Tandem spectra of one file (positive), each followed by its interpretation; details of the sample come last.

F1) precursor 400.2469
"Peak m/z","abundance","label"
"79.0541","91","C6H7+"
"81.0697","143","C6H9+"
"84.0442","144","C4H6NO+"
"93.0696","97","C7H9+"
"95.0853","108","C7H11+"
"105.0697","226","C8H9+"
"107.0853","200","C8H11+"
"109.1010","82","C8H13+"
"119.0853","89","C9H11+"
"121.1009","83","C9H13+"
"145.1008","301","C11H13+"
"152.0339","83","C7H6NO3+"
"159.1164","135","C12H15+"
"178.0857","169","C10H12NO2+"
"182.0807","79","C9H12NO3+"
"188.0549","126",""
"196.0964","383","C10H14NO3+"
"201.1633","1000","C15H21+ (loss of C9H13NO4)"
"202.1666","98",""
"229.1943","81",""
"382.2362","198","C24H32NO3+ (loss of H2O)"
"400.2464","391","precursor"
What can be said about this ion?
Level 3: C24H33NO4 | [M+H]+ | Altersetin or isomer | OC(C)C1N=C(O)C(=C(O)C2(C)C(C=CC=CC)C=CC3CC(C)CCC32)C1=O Could also be CC=CC=CC1C=CC2CC(C)CCC2C1(C)C(=O)c1c(O)[nH]c(C(C)O)c1O. It comes off at 415 s.

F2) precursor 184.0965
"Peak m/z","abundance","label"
"67.0543","23","C5H7+ (loss of C4H7NO3)"
"72.0806","27","C4H10N+ (loss of C5H4O3)"
"81.0697","53","C6H9+ (loss of C3H5NO3)"
"83.0489","30","C5H7O+ (loss of C4H7NO2)"
"93.0696","31","C7H9+ (loss of C2H5NO3)"
"97.0646","37","C6H9O+ (loss of C3H5NO2)"
"111.0801","27","C7H11O+ (loss of C2H3NO2)"
"121.0646","30","C8H9O+ (loss of CH5NO2)"
"121.1009","51",""
"123.0437","25","C7H7O2+ (loss of C2H7NO)"
"124.0754","28","C7H10NO+ (loss of C2H4O2)"
"125.0595","278","C7H9O2+ (loss of C2H5NO)"
"139.0751","378","C8H11O2+ (loss of CH3NO)"
"141.0542","54","C7H9O3+ (loss of C2H5N)"
"142.0494","62","C6H8NO3+ (loss of C3H6)"
"142.0859","50","C7H12NO2+ (loss of C2H2O)"
"157.0854","45","C8H13O3+ (loss of HCN)"
"165.0905","24",""
"166.0855","101","C9H12NO2+ (loss of H2O)"
"167.0699","222","C9H11O3+ (loss of NH3)"
"167.1063","34",""
"184.0961","1000","precursor"
Best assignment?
C9H14NO3+; most likely C9H13NO3 as [M+H]+. No structure assigned. It comes off at 416 s.
Structure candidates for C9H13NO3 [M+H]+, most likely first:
  3-Aipta, CC(=O)C1=C(O)C(C(C)C)NC1=O 0.15
  none of these 0.85

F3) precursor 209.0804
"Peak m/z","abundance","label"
"79.0540","13","C6H7+ (loss of C5H6O4)"
"81.0698","8",""
"84.9595","32",""
"91.0540","13","C7H7+ (loss of C4H6O4)"
"93.0696","8",""
"106.0411","17",""
"112.0391","15",""
"120.0805","14",""
"121.0645","34","C8H9O+ (loss of C3H4O3)"
"125.0595","9",""
"135.0802","13","C9H11O+ (loss of C2H2O3)"
"143.9964","12",""
"149.0594","222","C9H9O2+ (loss of C2H4O2)"
"150.0639","10",""
"151.0386","84","C8H7O3+ (loss of C3H6O)"
"154.0494","79",""
"163.0748","18","C10H11O2+ (loss of CH2O2)"
"167.0699","279","C9H11O3+ (loss of C2H2O)"
"167.1060","17",""
"168.0735","13",""
"191.0698","40","C11H11O3+ (loss of H2O)"
"209.0803","1000","precursor"
Identity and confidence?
The ion is C11H13O4+. It comes off at 417 s.

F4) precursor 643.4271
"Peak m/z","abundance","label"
"72.0806","112","C4H10N+"
"86.0962","283","C5H12N+"
"100.1118","79","C6H14N+"
"168.1015","142","C9H14NO2+"
"168.1379","101","C10H18NO+"
"172.1328","376","C9H18NO2+"
"182.1173","66","C10H16NO2+"
"186.1132","80",""
"186.1484","1000","C10H20NO2+"
"196.1329","76","C11H18NO2+"
"200.1277","271","C10H18NO3+"
"210.1484","70","C12H20NO2+"
"214.1432","490","C11H20NO3+"
"228.1589","61","C12H22NO3+"
"300.1796","88","C15H26NO5+"
"314.1953","173","C16H28NO5+"
"385.2686","365","C20H37N2O5+"
"399.2848","170","C21H39N2O5+"
"413.2632","289","C21H37N2O6+"
"427.2791","135","C22H39N2O6+"
"598.4046","219","C31H56N3O8+ (loss of CH3NO)"
"626.3989","158","C32H56N3O9+ (loss of NH3)"
Identity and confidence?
C32H59N4O9+; most likely C32H55N3O9 as [M+NH4]+. No structure assigned. Likely class: Peptidomimetics. It comes off at 418 s.

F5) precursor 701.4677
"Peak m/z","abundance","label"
"86.0962","219","C5H12N+"
"100.1118","1000","C6H14N+"
"130.0860","81",""
"144.1015","69",""
"182.1535","56","C11H20NO+"
"186.1485","80","C10H20NO2+"
"196.1328","182","C11H18NO2+"
"200.1641","399","C11H22NO2+"
"210.1484","950","C12H20NO2+"
"211.1517","71",""
"214.1432","226","C11H20NO3+"
"228.1589","938","C12H22NO3+"
"229.1622","71",""
"230.1381","268","C11H20NO4+"
"244.1538","206","C12H22NO4+"
"328.2109","69","C17H30NO5+"
"330.1901","70",""
"457.2896","90","C23H41N2O7+"
"557.3400","45","C28H49N2O9+ (loss of C7H16N2O)"
"666.4306","82",""
"684.4401","246","C35H62N3O10+ (loss of NH3)"
"685.4429","59",""
Annotation?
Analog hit: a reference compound | CCC(C)C1C(=O)OC(C(C)C)C(=O)N(C)C(C(C)C)C(=O)OC(C(C)C)C(=O)N(C)C(C(C)C)C(=O)OC(CC(C)C)C(=O)N1C | [M+NH4]+ | delta +15.9949 | +O. Formula C35H61N3O10, [M+NH4]+. The link is tentative. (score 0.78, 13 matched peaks). It comes off at 419 s.

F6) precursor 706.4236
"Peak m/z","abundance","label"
"69.0334","134","C4H5O+"
"81.0697","88","C6H9+"
"83.0853","79","C6H11+"
"95.0853","199","C7H11+"
"107.0853","61","C8H11+"
"123.0802","78","C8H11O+"
"148.0602","105","C5H10NO4+"
"155.0811","403","C7H11N2O2+"
"164.0703","142","C9H10NO2+"
"176.0550","228","C6H10NO5+"
"194.0656","208","C6H12NO6+"
"232.0809","73","C9H14NO6+"
"261.1075","297","C10H17N2O6+"
"279.1181","271","C10H19N2O7+"
"303.2675","427","C21H35O+"
"304.2706","65",""
"330.1288","159","C13H20N3O7+"
"350.1928","76",""
"359.2937","118","C24H39O2+"
"377.3040","275","C24H41O3+"
"428.3144","101",""
"706.4222","1000","precursor"
Best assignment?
C35H61N3NaO10+; most likely C35H61N3O10 as [M+Na]+. No structure assigned. Likely class: Peptidomimetics. This ion alone may not settle the call. It comes off at 420 s.

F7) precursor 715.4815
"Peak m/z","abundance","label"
"100.1118","1000","C6H14N+"
"101.1152","39",""
"144.1016","99",""
"182.1536","66",""
"196.1328","33",""
"200.1641","391","C11H22NO2+"
"201.1676","26",""
"210.1483","694","C12H20NO2+"
"211.1518","55",""
"224.1276","21",""
"226.1436","38","C12H20NO3+"
"228.1588","917","C12H22NO3+"
"229.1622","67",""
"244.1537","186","C12H22NO4+"
"328.2108","55",""
"344.2057","61",""
"455.3107","33",""
"471.3053","72",""
"571.3588","25","C29H51N2O9+ (loss of C7H16N2O)"
"680.4455","38",""
"698.4559","87","C36H64N3O10+ (loss of NH3)"
"699.4592","26",""
What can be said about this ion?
Level 3: related to the [M+NH4]+ ion of Enniatin A, CCC(C)C1C(=O)OC(C(C)C)C(=O)N(C)C(C(C)CC)C(=O)OC(C(C)C)C(=O)N(C)C(C(C)CC)C(=O)OC(C(C)C)C(=O)N1C, with +O (+15.9949 Da). That gives C36H63N3O10 ([M+NH4]+). The scaffold is a hypothesis. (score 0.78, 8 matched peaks). It comes off at 425 s.

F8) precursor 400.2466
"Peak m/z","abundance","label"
"79.0541","110","C6H7+"
"81.0698","124","C6H9+"
"84.0443","188","C4H6NO+"
"93.0697","98","C7H9+"
"95.0853","116","C7H11+"
"105.0697","261","C8H9+"
"107.0853","203","C8H11+"
"109.1010","84","C8H13+"
"119.0853","89","C9H11+"
"121.1009","88","C9H13+"
"131.0852","85","C10H11+"
"145.1009","326","C11H13+"
"152.0703","85","C8H10NO2+"
"159.1166","157","C12H15+"
"178.0859","194","C10H12NO2+"
"182.0807","87","C9H12NO3+"
"188.0551","128",""
"196.0965","391","C10H14NO3+"
"201.1634","1000","C15H21+ (loss of C9H13NO4)"
"202.1667","100",""
"382.2360","153","C24H32NO3+ (loss of H2O)"
"400.2466","311","precursor"
Identity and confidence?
C24H33NO4, [M+H]+: Altersetin or an isomer (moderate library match). CC=CC=CC1C=CC2CC(C)CCC2C1(C)C(O)=C1C(=O)C(C(C)O)N=C1O The spectrum does not separate it from CC=CC=CC1C=CC2CC(C)CCC2C1(C)C(=O)c1c(O)[nH]c(C(C)O)c1O. It comes off at 425 s.

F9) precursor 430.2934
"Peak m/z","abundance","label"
"119.0852","49","C9H11+"
"121.1009","51","C9H13+"
"147.1166","47","C11H15+"
"161.1321","121","C12H17+"
"163.1477","64","C12H19+"
"170.1172","301","C9H16NO2+ (piece *c1c(O)c(C(C)CC)n(C)c1O)"
"182.1172","251","C10H16NO2+"
"196.0963","73","C10H14NO3+ (piece *C(=O)c1c(O)c(C(C)CC)n(C)c1O)"
"196.1330","89","C11H18NO2+"
"213.1631","54","C16H21+"
"214.1069","1000","C10H16NO4+"
"215.1104","66",""
"225.1633","66","C17H21+"
"253.1946","122",""
"271.2051","246",""
"316.2263","62","C20H30NO2+ (loss of C6H10O2)"
"340.2262","103","C22H30NO2+ (loss of C4H10O2)"
"358.2370","90","C22H32NO3+ (piece *C1C=CC2CC(C)CC(C)C2C1C(=O)c1c(O)c(C(C)CC)n(C)c1O)"
"394.2731","157","C26H36NO2+ (loss of 2 H2O)"
"412.2835","665","C26H38NO3+ (loss of H2O)"
"413.2897","149",""
"430.2931","96","precursor"
What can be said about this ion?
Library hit: CCC(C)c1c(O)c(C(=O)C2C3C(C)CC(C)CC3C=CC2C2(C)OC2C)c(O)n1C; C26H39NO4; [M+H]+. It comes off at 426 s.

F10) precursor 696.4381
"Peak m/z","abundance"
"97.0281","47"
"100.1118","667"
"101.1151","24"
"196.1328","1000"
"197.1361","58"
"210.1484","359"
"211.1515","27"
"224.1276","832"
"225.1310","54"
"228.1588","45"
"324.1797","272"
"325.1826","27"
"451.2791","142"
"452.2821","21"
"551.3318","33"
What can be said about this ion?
Not annotated. It comes off at 426 s.

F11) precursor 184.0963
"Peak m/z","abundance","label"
"67.0542","21","C5H7+ (loss of C4H7NO3)"
"72.0807","21","C4H10N+ (loss of C5H4O3)"
"81.0697","59","C6H9+ (loss of C3H5NO3)"
"83.0490","40","C5H7O+ (loss of C4H7NO2)"
"93.0697","29","C7H9+ (loss of C2H5NO3)"
"95.0853","21","C7H11+ (loss of C2H3NO3)"
"97.0646","40","C6H9O+ (loss of C3H5NO2)"
"111.0802","21","C7H11O+ (loss of C2H3NO2)"
"121.0645","39","C8H9O+ (loss of CH5NO2)"
"121.1009","54",""
"124.0754","25","C7H10NO+ (loss of C2H4O2)"
"125.0594","279","C7H9O2+ (loss of C2H5NO)"
"139.0751","371","C8H11O2+ (loss of CH3NO)"
"141.0542","51","C7H9O3+ (loss of C2H5N)"
"142.0493","70","C6H8NO3+ (loss of C3H6)"
"142.0859","52","C7H12NO2+ (loss of C2H2O)"
"157.0857","57","C8H13O3+ (loss of HCN)"
"165.0907","22",""
"166.0856","100","C9H12NO2+ (loss of H2O)"
"167.0699","208","C9H11O3+ (loss of NH3)"
"167.1061","30",""
"184.0961","1000","precursor"
Annotation?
C9H14NO3+; most likely C9H13NO3 as [M+H]+. No structure assigned. It comes off at 428 s.
Structure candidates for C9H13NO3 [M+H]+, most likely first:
  3-Aipta, CC(=O)C1=C(O)C(C(C)C)NC1=O 0.20
  none of these 0.80

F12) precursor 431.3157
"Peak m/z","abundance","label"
"67.0542","21",""
"85.0646","67","C5H9O+"
"95.0489","22",""
"95.0852","22",""
"107.0852","21",""
"113.0594","74","C6H9O2+"
"123.0801","24",""
"161.1320","284","C12H17+"
"162.1354","21",""
"170.1171","41",""
"182.1169","32",""
"213.1633","29",""
"214.1068","145",""
"215.1102","26",""
"253.1944","92","C19H25+ (loss of C8H18O4)"
"271.2050","1000","C19H27O+ (loss of C8H16O3)"
"272.2084","127",""
"355.2618","79","C24H35O2+ (loss of C3H8O2)"
"412.2831","69",""
"413.3036","237","C27H41O3+ (loss of H2O)"
"414.3073","44",""
"431.3142","89","precursor"
Which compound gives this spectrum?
C27H43O4+; most likely C27H42O4 as [M+H]+. No structure assigned. It comes off at 429 s.

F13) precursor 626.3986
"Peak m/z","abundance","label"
"58.0653","96","C3H8N+"
"86.0962","662","C5H12N+"
"100.1118","282","C6H14N+"
"158.1172","88","C8H16NO2+"
"168.1015","352","C9H14NO2+"
"172.1327","65","C9H18NO2+"
"182.1172","72","C10H16NO2+"
"186.1122","313","C9H16NO3+"
"186.1483","314","C10H20NO2+"
"196.1328","1000","C11H18NO2+"
"197.1362","63",""
"200.1276","86","C10H18NO3+"
"200.1640","107","C11H22NO2+"
"210.1483","581","C12H20NO2+"
"214.1432","749","C11H20NO3+"
"228.1588","235","C12H22NO3+"
"286.1642","152","C14H24NO5+"
"300.1797","69","C15H26NO5+"
"314.1952","96","C16H28NO5+"
"413.2634","64","C21H37N2O6+"
"513.3157","93","C26H45N2O8+ (loss of C6H11NO)"
"626.3988","65","precursor"
Identity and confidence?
The ion is C32H56N3O9+. It comes off at 429 s.

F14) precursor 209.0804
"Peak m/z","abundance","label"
"79.0541","11",""
"84.9595","31",""
"85.0282","9",""
"91.0540","11",""
"93.0696","9",""
"106.0411","16",""
"108.0441","9",""
"112.0390","15",""
"120.0804","13",""
"121.0645","33","C8H9O+ (loss of C3H4O3)"
"139.0753","9",""
"143.9964","13",""
"149.0594","200","C9H9O2+ (loss of C2H4O2)"
"151.0386","92","C8H7O3+ (loss of C3H6O)"
"154.0495","96",""
"163.0750","18","C10H11O2+ (loss of CH2O2)"
"167.0699","275","C9H11O3+ (loss of C2H2O)"
"167.1062","17",""
"168.0645","12",""
"168.0743","9",""
"191.0698","42","C11H11O3+ (loss of H2O)"
"209.0803","1000","precursor"
Annotation?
C11H13O4+; most likely C11H12O4 as [M+H]+. No structure assigned. It comes off at 430 s.
Structure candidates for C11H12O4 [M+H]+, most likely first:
  Cc1cc(O)cc2c1C(=O)CC(C)(O)O2 (in silico) 0.08
  1-(2,4-dihydroxy-6-methylphenyl)butane-1,3-dione, CC(=O)CC(=O)c1c(C)cc(O)cc1O 0.07
  2,5-dihydroxy-2,8-dimethyl-3H-chromen-4-one, Cc1ccc(O)c2c1OC(C)(O)CC2=O 0.03
  2,5-dihydroxy-2,6-dimethyl-3H-chromen-4-one, Cc1ccc2c(c1O)C(=O)CC(C)(O)O2 0.03
  none of these 0.79

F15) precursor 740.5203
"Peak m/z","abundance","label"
"55.0545","51","C4H7+"
"67.0542","225","C5H7+"
"69.0698","102","C5H9+"
"81.0697","317","C6H9+"
"83.0853","78","C6H11+"
"93.0697","90","C7H9+"
"95.0853","268","C7H11+"
"100.1118","158","C6H14N+"
"107.0853","65","C8H11+"
"109.1010","132","C8H13+"
"121.1008","78","C9H13+"
"123.1165","93","C9H15+"
"133.1009","58","C10H13+"
"210.1484","161","C12H20NO2+"
"228.1588","110","C12H22NO3+"
"244.1536","88","C12H22NO4+"
"263.2363","53","C18H31O+"
"306.2783","1000","C20H36NO+"
"307.2815","124",""
"337.2727","313","C21H37O3+"
"599.5016","662","C39H67O4+ (loss of C2H8NO4P)"
"600.5054","182",""
Best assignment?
PE 36:4, C41H74NO8P, [M+H]+; phosphatidylethanolamine by its class-specific fragments. It comes off at 431 s.

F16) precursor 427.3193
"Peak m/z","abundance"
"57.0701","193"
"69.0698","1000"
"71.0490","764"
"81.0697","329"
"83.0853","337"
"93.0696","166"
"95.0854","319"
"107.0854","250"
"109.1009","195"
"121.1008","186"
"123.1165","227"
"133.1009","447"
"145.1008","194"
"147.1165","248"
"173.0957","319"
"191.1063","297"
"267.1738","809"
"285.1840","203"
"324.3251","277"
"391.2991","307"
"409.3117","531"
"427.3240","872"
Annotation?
No annotation. It comes off at 431 s.

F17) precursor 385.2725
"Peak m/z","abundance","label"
"67.0542","274","C5H7+"
"69.0698","316","C5H9+"
"81.0698","402","C6H9+"
"95.0854","509","C7H11+"
"105.0697","228","C8H9+"
"107.0854","406","C8H11+"
"109.1010","1000","C8H13+"
"119.0854","227","C9H11+"
"121.1009","437","C9H13+"
"123.1164","266","C9H15+"
"135.1166","312","C10H15+"
"145.1007","281","C11H13+"
"159.1167","254","C12H15+"
"170.1172","411",""
"173.1320","408","C13H17+"
"187.1481","273","C14H19+ (loss of C11H18O3)"
"196.1328","247",""
"201.1637","379","C15H21+ (loss of C10H16O3)"
"214.1069","958",""
"323.2570","301",""
"349.2522","411","C25H33O+ (loss of 2 H2O)"
"368.2578","543",""
Annotation?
The ion is C25H37O3+. It comes off at 432 s.

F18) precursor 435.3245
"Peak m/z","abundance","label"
"83.0854","68","C6H11+"
"95.0853","216","C7H11+"
"109.1010","96","C8H13+"
"121.1009","88","C9H13+"
"123.1166","79","C9H15+"
"145.1009","93","C11H13+"
"157.1009","74","C12H13+"
"179.1426","94","C12H19O+"
"195.1165","168","C15H15+"
"207.1164","85","C16H15+"
"209.1319","208","C16H17+"
"235.1475","85","C18H19+"
"249.1633","133","C19H21+ (loss of C11H22O2)"
"251.1788","565","C19H23+ (loss of C11H20O2)"
"252.1820","67",""
"253.1945","75","C19H25+ (loss of C11H18O2)"
"263.1788","72","C20H23+ (loss of C10H20O2)"
"277.1943","236","C21H25+ (loss of C9H18O2)"
"393.2776","215","C27H37O2+ (loss of C3H6)"
"405.3140","212","C29H41O+ (loss of CH2O)"
"417.3139","74","C30H41O+ (loss of H2O)"
"435.3245","1000","precursor"
Which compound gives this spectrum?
The ion is C30H43O2+. It comes off at 433 s.

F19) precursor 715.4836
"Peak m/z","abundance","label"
"86.0962","42","C5H12N+"
"98.0962","41","C6H12N+"
"100.1118","1000","C6H14N+"
"101.1152","45",""
"144.1016","109",""
"154.0857","34",""
"182.1535","74","C11H20NO+"
"196.1329","78","C11H18NO2+"
"200.1641","404","C11H22NO2+"
"210.1484","999","C12H20NO2+"
"211.1517","92",""
"226.1434","53","C12H20NO3+"
"228.1589","895","C12H22NO3+"
"229.1624","76",""
"244.1539","202","C12H22NO4+"
"328.2108","73","C17H30NO5+"
"344.2057","51",""
"455.3107","40","C24H43N2O6+"
"471.3051","54","C24H43N2O7+"
"652.4142","41",""
"680.4452","35",""
"698.4560","114","C36H64N3O10+ (loss of NH3)"
Best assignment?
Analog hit: a known compound | CCC(C)C1C(=O)OC(C(C)C)C(=O)N(C)C(C(C)C)C(=O)OC(C(C)C)C(=O)N(C)C(C(C)C)C(=O)OC(CC(C)C)C(=O)N1C | [M+NH4]+ | delta +30.0106 | +CH2O. Formula C36H63N3O10, [M+NH4]+. Treat the relationship as a lead only. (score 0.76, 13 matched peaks). It comes off at 436 s.

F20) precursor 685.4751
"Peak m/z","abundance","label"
"58.0652","47","C3H8N+"
"72.0806","46","C4H10N+"
"86.0962","111","C5H12N+"
"100.1118","597","C6H14N+"
"168.1014","244","C9H14NO2+"
"182.1171","156","C10H16NO2+"
"186.1117","155","C9H16NO3+"
"186.1483","121","C10H20NO2+"
"196.1328","220","C11H18NO2+"
"200.1276","107","C10H18NO3+"
"200.1640","252","C11H22NO2+"
"210.1483","1000","C12H20NO2+"
"211.1517","89",""
"214.1431","175","C11H20NO3+"
"228.1588","617","C12H22NO3+"
"229.1621","58",""
"286.1641","75","C14H24NO5+"
"328.2107","83","C17H30NO5+"
"413.2615","39",""
"513.3149","41","C26H45N2O8+ (loss of C9H20N2O)"
"640.4146","170","C33H58N3O9+ (loss of C2H7N)"
"641.4174","44",""
What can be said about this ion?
The ion is best explained as C35H65N4O9+. It comes off at 436 s.

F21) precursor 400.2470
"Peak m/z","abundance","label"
"79.0540","102","C6H7+"
"81.0697","108","C6H9+"
"84.0442","156","C4H6NO+"
"93.0697","82","C7H9+"
"95.0853","85","C7H11+"
"105.0696","220","C8H9+"
"107.0853","196","C8H11+"
"119.0853","86","C9H11+"
"145.1008","285","C11H13+"
"152.0338","104","C7H6NO3+"
"159.1164","130","C12H15+"
"163.1476","80","C12H19+"
"178.0858","168","C10H12NO2+"
"182.0807","81","C9H12NO3+"
"188.0549","129",""
"196.0964","396","C10H14NO3+"
"201.1633","1000","C15H21+ (loss of C9H13NO4)"
"202.1667","93",""
"229.1944","76",""
"332.1848","79","C19H26NO4+ (loss of C5H8)"
"382.2365","199","C24H32NO3+ (loss of H2O)"
"400.2469","413","precursor"
Annotation?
Formula C24H33NO4, ion [M+H]+. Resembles Altersetin (C12CCC(C)CC1C=CC(C=CC=CC)C2(C)C(O)=C1C(=O)C(C(C)O)N=C1O) but not peak for peak; possibly an isomer. The isomer CC=CC=CC1C=CC2CC(C)CCC2C1(C)C(=O)c1c(O)[nH]c(C(C)O)c1O fits about as well. It comes off at 436 s.

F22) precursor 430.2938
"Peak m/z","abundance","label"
"161.1321","141","C12H17+"
"163.1477","64","C12H19+"
"170.1171","297","C9H16NO2+ (piece *c1c(O)c(C(C)CC)n(C)c1O)"
"182.1171","250","C10H16NO2+"
"196.0961","71","C10H14NO3+ (piece *C(=O)c1c(O)c(C(C)CC)n(C)c1O)"
"196.1328","67","C11H18NO2+"
"213.1631","53","C16H21+"
"214.1068","1000","C10H16NO4+"
"215.1103","61",""
"225.1635","56","C17H21+"
"253.1944","56",""
"261.1844","46","C17H25O2+ (piece *C(=O)C1C2C(C)CC(C)CC2C=CC1C1(C)OC1C)"
"271.2050","225",""
"316.2261","71","C20H30NO2+ (loss of C6H10O2)"
"340.2261","110","C22H30NO2+ (loss of C4H10O2)"
"358.2365","107","C22H32NO3+ (piece *C1C=CC2CC(C)CC(C)C2C1C(=O)c1c(O)c(C(C)CC)n(C)c1O)"
"384.2881","43","C25H38NO2+ (loss of CH2O2)"
"388.2839","49","C24H38NO3+ (loss of C2H2O)"
"394.2729","171","C26H36NO2+ (loss of 2 H2O)"
"412.2833","804","C26H38NO3+ (loss of H2O)"
"413.2890","166",""
"430.2937","158","precursor"
What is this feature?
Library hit: CCC(C)c1c(O)c(C(=O)C2C3C(C)CC(C)CC3C=CC2C2(C)OC2C)c(O)n1C; C26H39NO4; [M+H]+. It comes off at 436 s.

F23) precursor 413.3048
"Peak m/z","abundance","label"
"81.0697","76","C6H9+"
"85.0646","313","C5H9O+"
"107.0853","87","C8H11+"
"109.1009","118","C8H13+"
"121.1009","135","C9H13+"
"145.1008","74","C11H13+"
"147.1164","125","C11H15+"
"157.1007","212","C12H13+"
"159.1164","118","C12H15+"
"163.1112","89","C11H15O+"
"170.1170","85",""
"171.1164","71","C13H15+"
"175.1113","72","C12H15O+"
"182.1171","270",""
"214.1069","460",""
"215.1103","78",""
"253.1945","543","C19H25+ (loss of C8H16O3)"
"254.1976","74",""
"271.2050","1000","C19H27O+ (loss of C8H14O2)"
"272.2084","142",""
"312.2527","111",""
"413.2995","243","precursor"
What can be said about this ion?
The ion is C27H41O3+. May be an in-source fragment. It comes off at 437 s.

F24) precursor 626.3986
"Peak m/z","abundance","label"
"86.0962","556","C5H12N+"
"100.1118","536","C6H14N+"
"158.1172","271","C8H16NO2+"
"168.1015","688","C9H14NO2+"
"172.1327","110","C9H18NO2+"
"182.1172","232","C10H16NO2+"
"186.1121","501","C9H16NO3+"
"186.1482","223","C10H20NO2+"
"196.1328","957","C11H18NO2+"
"200.1277","116","C10H18NO3+"
"200.1641","197","C11H22NO2+"
"210.1483","1000","C12H20NO2+"
"211.1517","57",""
"214.1432","519","C11H20NO3+"
"228.1588","430","C12H22NO3+"
"286.1641","303","C14H24NO5+"
"300.1796","82","C15H26NO5+"
"399.2471","80","C20H35N2O6+"
"413.2625","62","C21H37N2O6+"
"499.3001","125","C25H43N2O8+ (loss of C7H13NO)"
"513.3156","131","C26H45N2O8+ (loss of C6H11NO)"
"626.3986","81","precursor"
What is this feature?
The ion is C32H56N3O9+. Likely class: Peptidomimetics. It comes off at 440 s.

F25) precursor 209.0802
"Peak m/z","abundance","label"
"79.0540","9",""
"84.9595","14",""
"91.0540","11","C7H7+ (loss of C4H6O4)"
"98.0962","9",""
"100.1119","27",""
"106.0412","15",""
"112.0390","15",""
"120.0806","14",""
"121.0645","28","C8H9O+ (loss of C3H4O3)"
"125.0593","9",""
"139.0752","9",""
"149.0594","201","C9H9O2+ (loss of C2H4O2)"
"151.0386","96","C8H7O3+ (loss of C3H6O)"
"154.0495","98",""
"163.0750","16","C10H11O2+ (loss of CH2O2)"
"166.0856","12",""
"167.0699","255","C9H11O3+ (loss of C2H2O)"
"167.1060","16",""
"168.0644","11",""
"168.0742","10",""
"191.0697","38","C11H11O3+ (loss of H2O)"
"209.0803","1000","precursor"
Which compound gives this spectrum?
The ion is C11H13O4+. It comes off at 441 s.

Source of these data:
Source: Alternaria
MS platform: Q Exactive
Study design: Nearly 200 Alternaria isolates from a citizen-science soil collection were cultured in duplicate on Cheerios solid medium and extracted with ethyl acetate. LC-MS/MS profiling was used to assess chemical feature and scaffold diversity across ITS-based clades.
Extract: ethyl acetate
Material: fungal culture extract
Method: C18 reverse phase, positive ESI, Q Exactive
Time: 3 weeks
Dataset: Chemical and Genetic Fungal Diversity
